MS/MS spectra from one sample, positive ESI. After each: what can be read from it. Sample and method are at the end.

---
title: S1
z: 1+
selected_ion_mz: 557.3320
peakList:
  81.0705: 58  # C6H9+
  85.0289: 75  # C4H5O2+
  91.0546: 51  # C7H7+
  95.0859: 50  # C7H11+
  109.1014: 50  # C8H13+
  123.1169: 100  # C9H15+
  127.0391: 99  # C6H7O3+
  209.1899: 56  # C14H25O+
  291.2684: 41  # C20H35O+
  309.2786: 46  # C20H37O2+
Assignment: Ion formula C29H49O10+; adduct and structure open. Likely class: Prenol lipids. Retention time: 339 s.

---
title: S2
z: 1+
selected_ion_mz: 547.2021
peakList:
  81.0707: 27  # C6H9+
  85.0292: 11  # C4H5O2+
  97.0287: 72  # C5H5O2+
  115.0396: 14  # C5H7O3+
  121.1014: 12  # C9H13+
  129.0550: 11  # C6H9O3+
  149.0961: 100  # C10H13O+
  167.1070: 11  # C10H15O2+
  263.1283: 16  # C15H19O4+
  281.1383: 10  # C15H21O5+
Assignment: Best formula C24H34O14 as [M+H]+; not identified further. Retention time: 339 s.

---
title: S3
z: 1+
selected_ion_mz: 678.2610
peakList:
  97.0288: 89  # C5H5O2+
  111.0447: 4
  181.0494: 100  # C9H9O4+
  211.0600: 89  # C10H11O5+
  221.0796: 4
  249.0756: 9  # C13H13O5+
  277.0707: 42  # C14H13O6+
  295.0811: 11  # C14H15O7+
  313.0925: 11  # C14H17O8+
  561.1457: 9  # C23H29O16+
Assignment: Ion C29H44NO17+, likely [M+NH4]+ of C29H40O17; structure open. Likely class: Tannins. Retention time: 342 s.

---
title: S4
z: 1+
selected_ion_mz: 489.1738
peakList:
  121.1016: 3
  161.0210: 3
  351.1412: 100  # C16H24NaO7+
  369.1515: 61  # C16H26NaO8+
  445.1810: 3
  489.1731: 75  # C23H30NaO10+ precursor
Assignment: Ion C23H30NaO10+, likely [M+Na]+ of C23H30O10; structure open. Retention time: 342 s.

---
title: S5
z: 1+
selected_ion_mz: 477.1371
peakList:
  163.0388: 2  # C9H7O3+
  227.0522: 5  # C8H12NaO6+
  229.0835: 8  # C12H14NaO3+
  269.0981: 4
  271.0416: 7  # C9H12NaO8+
  311.1100: 30  # C13H20NaO7+
  355.0995: 47  # C14H20NaO9+
  391.1363: 10  # C18H24NaO8+ loss of C3H2O3
  433.1466: 56  # C20H26NaO9+ loss of CO2
  477.1366: 100  # C21H26NaO11+ precursor
Assignment: Ion C21H26NaO11+, likely [M+Na]+ of C21H26O11; structure open. Retention time: 342 s.
Chance of each structure for C21H26O11 [M+Na]+: 0.15 CC(=CCOC(=O)c1ccccc1)COC1OC(COC(=O)CC(=O)O)C(O)C(O)C1O (in silico); 0.85 other

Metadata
Organism: Salvia apiana
Acquired on: Orbitrap Fusion
Study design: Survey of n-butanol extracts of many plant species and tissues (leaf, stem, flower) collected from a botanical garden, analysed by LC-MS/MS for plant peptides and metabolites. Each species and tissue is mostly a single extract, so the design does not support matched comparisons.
Setting: botanical garden, adult live plants
Material: leaf
Title: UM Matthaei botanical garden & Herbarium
Tags: Plant peptides
Repository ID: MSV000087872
